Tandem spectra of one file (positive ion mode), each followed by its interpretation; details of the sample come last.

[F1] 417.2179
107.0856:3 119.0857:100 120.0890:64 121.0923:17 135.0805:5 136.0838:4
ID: Best formula C26H28N2O3 as [M+H]+; not identified further. Observed at 11.1 min.
Peaks:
  119.0857: C9H11+
  135.0805: C9H11O+

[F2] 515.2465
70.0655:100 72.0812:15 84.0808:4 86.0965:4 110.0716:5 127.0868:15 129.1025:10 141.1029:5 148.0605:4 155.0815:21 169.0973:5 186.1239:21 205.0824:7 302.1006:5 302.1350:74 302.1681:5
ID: Likely formula C21H34N6O9 ([M+H]+, ion C21H35N6O9+). Likely class: Carboxylic acids and derivatives. Observed at 1.6 min.
Possible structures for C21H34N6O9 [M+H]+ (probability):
  CC(C)C(NC(=O)C(N)CC(N)=O)C(=O)N1CCCC1C(=O)NCC(=O)NC(CCC(=O)O)C(=O)O (in silico) (0.21)
  not listed (0.79)
Peaks:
  70.0655: C4H8N+
  72.0812: C4H10N+
  110.0716: C5H8N3+
  127.0868: C6H11N2O+
  129.1025: C6H13N2O+
  141.1029: C7H13N2O+
  148.0605: C5H10NO4+
  155.0815: C7H11N2O2+
  169.0973: C8H13N2O2+
  186.1239: C8H16N3O2+
  205.0824: C7H13N2O5+
  302.1350: C12H20N3O6+
  302.1681: C8H24N5O7+

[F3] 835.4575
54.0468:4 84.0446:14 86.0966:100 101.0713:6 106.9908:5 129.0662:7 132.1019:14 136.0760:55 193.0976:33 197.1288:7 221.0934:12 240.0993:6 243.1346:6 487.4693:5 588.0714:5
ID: Likely formula C39H62N8O12 ([M+H]+, ion C39H63N8O12+). Likely class: Carboxylic acids and derivatives. Observed at 6.8 min.
Peaks:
  84.0446: C4H6NO+
  86.0966: C5H12N+
  101.0713: C4H9N2O+
  129.0662: C5H9N2O2+
  132.1019: C6H14NO2+
  136.0760: C8H10NO+
  193.0976: C10H13N2O2+
  197.1288: C10H17N2O2+
  240.0993: C11H10N7+
  243.1346: C11H19N2O4+

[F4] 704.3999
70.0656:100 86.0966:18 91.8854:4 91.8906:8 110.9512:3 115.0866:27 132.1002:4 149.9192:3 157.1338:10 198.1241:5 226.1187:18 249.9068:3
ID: Composition C34H54N7O9+; not identified further. Likely class: Polypeptides. Observed at 5.9 min.
Peaks:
  70.0656: C4H8N+
  86.0966: C5H12N+
  115.0866: C5H11N2O+
  157.1338: C8H17N2O+
  198.1241: C9H16N3O2+
  226.1187: C10H16N3O3+

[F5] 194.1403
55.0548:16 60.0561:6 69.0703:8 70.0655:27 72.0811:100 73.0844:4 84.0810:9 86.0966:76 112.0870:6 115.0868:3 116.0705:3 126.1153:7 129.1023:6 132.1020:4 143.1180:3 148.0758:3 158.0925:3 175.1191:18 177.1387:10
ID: Formula C9H15N5 ([M+H]+), rings plus double bonds: 5. No structure assigned. Observed at 1.1 min.
Peaks:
  55.0548: C4H7+
  69.0703: C5H9+
  70.0655: C4H8N+
  72.0811: C4H10N+
  84.0810: C5H10N+
  86.0966: C5H12N+
  112.0870: C5H10N3+ loss of C4H6N2

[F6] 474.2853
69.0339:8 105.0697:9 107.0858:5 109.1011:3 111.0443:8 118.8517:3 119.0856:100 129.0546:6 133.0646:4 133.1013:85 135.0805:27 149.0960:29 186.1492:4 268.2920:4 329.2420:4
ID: Best ion formula, uncertain: C27H40NO6+. Observed at 11.4 min.
Peaks:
  69.0339: C4H5O+
  105.0697: C8H9+
  107.0858: C8H11+
  111.0443: C6H7O2+
  119.0856: C9H11+
  129.0546: C6H9O3+
  133.0646: C9H9O+
  133.1013: C10H13+
  135.0805: C9H11O+
  149.0960: C10H13O+

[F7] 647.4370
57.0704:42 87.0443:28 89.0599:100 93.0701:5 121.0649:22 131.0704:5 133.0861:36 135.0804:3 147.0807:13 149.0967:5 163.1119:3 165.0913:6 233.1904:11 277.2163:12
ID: Composition C34H63O11+; not identified further. Likely class: Benzene and substituted derivatives. Observed at 11.7 min.
Peaks:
  57.0704: C4H9+
  87.0443: C4H7O2+
  89.0599: C4H9O2+
  93.0701: C7H9+
  121.0649: C8H9O+
  131.0704: C6H11O3+
  133.0861: C6H13O3+
  147.0807: C10H11O+
  149.0967: C10H13O+
  165.0913: C10H13O2+
  233.1904: C16H25O+
  277.2163: C18H29O2+

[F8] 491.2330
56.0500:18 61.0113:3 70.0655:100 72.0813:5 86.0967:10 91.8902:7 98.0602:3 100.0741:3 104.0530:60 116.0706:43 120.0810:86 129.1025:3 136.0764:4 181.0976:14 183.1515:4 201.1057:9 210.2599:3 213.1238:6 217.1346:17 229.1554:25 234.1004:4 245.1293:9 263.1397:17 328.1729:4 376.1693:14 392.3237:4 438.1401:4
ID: Likely formula C24H34N4O5S ([M+H]+, ion C24H35N4O5S+). Likely class: Polypeptides. Observed at 5.7 min.
Possible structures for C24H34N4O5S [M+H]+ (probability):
  CSCCC(N)C(=O)NC(Cc1ccccc1)C(=O)N1CCCC1C(=O)N1CCCC1C(=O)O (in silico) (0.19)
  not listed (0.81)
Peaks:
  56.0500: C3H6N+
  70.0655: C4H8N+
  72.0813: C4H10N+
  86.0967: C5H12N+
  104.0530: C4H10NS+
  116.0706: C5H10NO2+
  120.0810: C8H10N+
  136.0764: C8H10NO+
  181.0976: C9H13N2O2+
  201.1057: C9H17N2OS+
  213.1238: C10H17N2O3+
  217.1346: C13H17N2O+
  229.1554: C11H21N2O3+
  245.1293: C14H17N2O2+
  263.1397: C14H19N2O3+
  376.1693: C19H26N3O3S+

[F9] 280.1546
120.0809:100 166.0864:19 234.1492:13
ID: Composition C15H22NO4+; not identified further. Likely class: Carboxylic acids and derivatives. Observed at 8.8 min.
Peaks:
  120.0809: C8H10N+
  166.0864: C9H12NO2+
  234.1492: C14H20NO2+ loss of CH2O2

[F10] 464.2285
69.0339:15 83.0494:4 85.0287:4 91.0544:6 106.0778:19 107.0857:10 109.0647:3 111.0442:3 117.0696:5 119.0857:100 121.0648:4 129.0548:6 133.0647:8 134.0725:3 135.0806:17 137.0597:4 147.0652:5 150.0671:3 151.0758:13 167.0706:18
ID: Level 3: related to the [M+NH4]+ ion of Eplerenone, COC(=O)C1C=C2CC(=O)CCC2(C)C23OC2CC2(C)C(CCC24CCC(=O)O4)C13, with +O2 (+31.9898 Da). So [M+NH4]+ of C24H30O8. Reads as two more oxygens. The formula is firmer than the structure. Observed at 9.9 min.
Peaks:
  69.0339: C4H5O+
  83.0494: C5H7O+
  85.0287: C4H5O2+
  91.0544: C7H7+
  107.0857: C8H11+
  109.0647: C7H9O+
  111.0442: C6H7O2+
  119.0857: C9H11+
  129.0548: C6H9O3+
  133.0647: C9H9O+
  135.0806: C9H11O+
  137.0597: C8H9O2+
  147.0652: C6H11O4+
  151.0758: C9H11O2+
  167.0706: C9H11O3+

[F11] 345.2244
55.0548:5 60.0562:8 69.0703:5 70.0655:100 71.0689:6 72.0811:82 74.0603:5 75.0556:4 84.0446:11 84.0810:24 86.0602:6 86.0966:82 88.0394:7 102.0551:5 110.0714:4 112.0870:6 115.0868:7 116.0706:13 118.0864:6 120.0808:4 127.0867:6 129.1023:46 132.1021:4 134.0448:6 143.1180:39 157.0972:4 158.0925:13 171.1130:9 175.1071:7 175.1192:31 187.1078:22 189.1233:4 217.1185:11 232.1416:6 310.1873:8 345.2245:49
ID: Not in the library, but it fragments like isoleucylarginine (CCC(C)C(N)C(=O)NC(CCCN=C(N)N)C(=O)O) offset by +57.0215 = +C2H3NO. Formula C14H28N6O4, [M+H]+. The scaffold is a hypothesis. Observed at 1.1 min.
Peaks:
  69.0703: C5H9+
  70.0655: C4H8N+
  72.0811: C4H10N+
  84.0446: C4H6NO+
  84.0810: C5H10N+
  86.0966: C5H12N+
  110.0714: C5H8N3+
  112.0870: C5H10N3+
  115.0868: C5H11N2O+
  116.0706: C5H10NO2+
  120.0808: C8H10N+
  127.0867: C6H11N2O+
  129.1023: C6H13N2O+
  132.1021: C6H14NO2+
  143.1180: C7H15N2O+
  157.0972: C7H13N2O2+
  158.0925: C6H12N3O2+
  175.1192: C6H15N4O2+
  187.1078: C8H15N2O3+
  189.1233: C8H17N2O3+
  310.1873: C14H24N5O3+ loss of H2O + NH3
  345.2245: C14H29N6O4+ precursor

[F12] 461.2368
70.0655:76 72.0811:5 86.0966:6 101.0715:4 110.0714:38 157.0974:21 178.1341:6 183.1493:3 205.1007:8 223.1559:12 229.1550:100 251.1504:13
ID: Composition C21H34N4NaO6+; not identified further. This ion alone may not settle the call. Observed at 4.6 min.
Peaks:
  70.0655: C4H8N+
  72.0811: C4H10N+
  86.0966: C5H12N+
  101.0715: C4H9N2O+
  110.0714: C5H8N3+
  157.0974: C7H13N2O2+
  178.1341: C10H16N3+
  205.1007: C16H13+
  223.1559: C11H19N4O+
  229.1550: C11H21N2O3+
  251.1504: C12H19N4O2+

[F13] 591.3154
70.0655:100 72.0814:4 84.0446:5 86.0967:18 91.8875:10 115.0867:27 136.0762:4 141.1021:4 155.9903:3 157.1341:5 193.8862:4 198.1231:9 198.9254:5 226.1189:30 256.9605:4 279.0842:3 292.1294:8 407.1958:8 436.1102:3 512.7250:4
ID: Likely formula C28H42N6O8 ([M+H]+, ion C28H43N6O8+). Likely class: Polypeptides. Observed at 4.8 min.
Possible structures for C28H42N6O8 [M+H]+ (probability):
  CCC(C)C(NC(=O)C(C)N)C(=O)N1CCCC1C(=O)NC(CCC(N)=O)C(=O)NC(Cc1ccc(O)cc1)C(=O)O (in silico) (0.09)
  CC(C)CC(NC(=O)C(C)N)C(=O)N1CCCC1C(=O)NC(CCC(N)=O)C(=O)NC(Cc1ccc(O)cc1)C(=O)O (in silico) (0.03)
  not listed (0.88)
Peaks:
  70.0655: C4H8N+
  84.0446: C4H6NO+
  86.0967: C5H12N+
  115.0867: C5H11N2O+
  141.1021: C7H13N2O+
  157.1341: C8H17N2O+
  198.1231: C9H16N3O2+
  226.1189: C10H16N3O3+
  292.1294: C14H18N3O4+

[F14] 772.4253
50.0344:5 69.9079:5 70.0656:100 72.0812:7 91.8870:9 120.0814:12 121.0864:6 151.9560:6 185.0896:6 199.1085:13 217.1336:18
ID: Composition C38H58N7O10+; not identified further. Observed at 6.6 min.
Peaks:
  70.0656: C4H8N+
  72.0812: C4H10N+
  120.0814: C8H10N+
  121.0864: C5H13O3+
  199.1085: C9H15N2O3+
  217.1336: C13H17N2O+

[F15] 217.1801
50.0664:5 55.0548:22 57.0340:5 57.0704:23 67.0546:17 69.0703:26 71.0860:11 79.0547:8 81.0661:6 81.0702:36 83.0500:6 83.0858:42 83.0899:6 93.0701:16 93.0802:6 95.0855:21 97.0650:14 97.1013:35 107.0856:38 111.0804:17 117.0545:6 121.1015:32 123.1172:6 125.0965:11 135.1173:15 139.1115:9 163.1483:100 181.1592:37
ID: Likely formula C12H24O3 ([M+H]+, ion C12H25O3+). Likely class: Fatty Acyls. Observed at 10.4 min.
Peaks:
  55.0548: C4H7+
  57.0340: C3H5O+
  57.0704: C4H9+
  67.0546: C5H7+
  69.0703: C5H9+
  71.0860: C5H11+
  79.0547: C6H7+
  81.0702: C6H9+
  83.0500: C5H7O+
  83.0858: C6H11+
  93.0701: C7H9+
  95.0855: C7H11+
  97.0650: C6H9O+
  97.1013: C7H13+
  107.0856: C8H11+
  111.0804: C7H11O+
  117.0545: C5H9O3+
  121.1015: C9H13+ loss of C3H12O3
  123.1172: C9H15+ loss of C3H10O3
  135.1173: C10H15+ loss of C2H10O3
  139.1115: C9H15O+ loss of C3H10O2
  163.1483: C12H19+ loss of 3 H2O
  181.1592: C12H21O+ loss of 2 H2O

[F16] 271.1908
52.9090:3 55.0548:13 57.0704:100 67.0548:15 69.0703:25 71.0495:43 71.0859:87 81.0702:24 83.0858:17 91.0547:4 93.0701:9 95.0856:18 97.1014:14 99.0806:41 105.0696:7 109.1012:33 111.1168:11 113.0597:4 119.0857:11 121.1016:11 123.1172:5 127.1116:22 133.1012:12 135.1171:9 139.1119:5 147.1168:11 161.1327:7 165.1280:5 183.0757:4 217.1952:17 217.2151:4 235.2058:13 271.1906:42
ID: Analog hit: MG 12:0 | [M+H-H2O]+ | delta +13.9793 | +O -H2. That gives C15H27O4+. The link is tentative. Observed at 11.6 min.
Peaks:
  55.0548: C4H7+
  57.0704: C4H9+
  67.0548: C5H7+
  69.0703: C5H9+
  71.0495: C4H7O+
  71.0859: C5H11+
  81.0702: C6H9+
  83.0858: C6H11+
  91.0547: C7H7+
  93.0701: C7H9+
  95.0856: C7H11+
  97.1014: C7H13+
  99.0806: C6H11O+
  105.0696: C8H9+
  109.1012: C8H13+
  113.0597: C6H9O2+
  119.0857: C9H11+
  121.1016: C9H13+
  123.1172: C9H15+
  133.1012: C10H13+
  147.1168: C11H15+
  165.1280: C11H17O+
  271.1906: C15H27O4+ precursor

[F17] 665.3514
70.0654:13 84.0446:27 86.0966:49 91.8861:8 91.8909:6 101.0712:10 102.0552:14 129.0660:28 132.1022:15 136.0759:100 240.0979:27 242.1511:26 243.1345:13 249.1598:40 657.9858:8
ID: Likely formula C31H48N6O10 ([M+H]+, ion C31H49N6O10+). Likely class: Carboxylic acids and derivatives. Observed at 5.4 min.
Peaks:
  70.0654: C4H8N+
  84.0446: C4H6NO+
  86.0966: C5H12N+
  101.0712: C4H9N2O+
  102.0552: C4H8NO2+
  129.0660: C5H9N2O2+
  132.1022: C6H14NO2+
  136.0759: C8H10NO+
  240.0979: C10H14N3O4+
  242.1511: C11H20N3O3+
  243.1345: C11H19N2O4+
  249.1598: C14H21N2O2+

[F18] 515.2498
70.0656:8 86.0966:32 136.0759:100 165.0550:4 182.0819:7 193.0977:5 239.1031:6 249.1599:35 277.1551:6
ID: Composition C26H35N4O7+; not identified further. Likely class: Polypeptides. Observed at 5.1 min.
Peaks:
  70.0656: C4H8N+
  86.0966: C5H12N+
  136.0759: C8H10NO+
  182.0819: C9H12NO3+
  193.0977: C10H13N2O2+
  239.1031: C11H15N2O4+
  249.1599: C14H21N2O2+
  277.1551: C15H21N2O3+

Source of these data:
Source given for the study: 818|Bacteroides thetaiotaomicron
MS platform: Q Exactive
Study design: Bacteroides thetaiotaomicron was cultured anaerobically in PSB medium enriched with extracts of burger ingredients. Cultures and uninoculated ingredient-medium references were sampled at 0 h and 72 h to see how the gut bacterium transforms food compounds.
Time: 72 h
Extract: C18 SPE, methanol-water (1:1)
Treatment: Cheese extract
Medium: PSB
Method: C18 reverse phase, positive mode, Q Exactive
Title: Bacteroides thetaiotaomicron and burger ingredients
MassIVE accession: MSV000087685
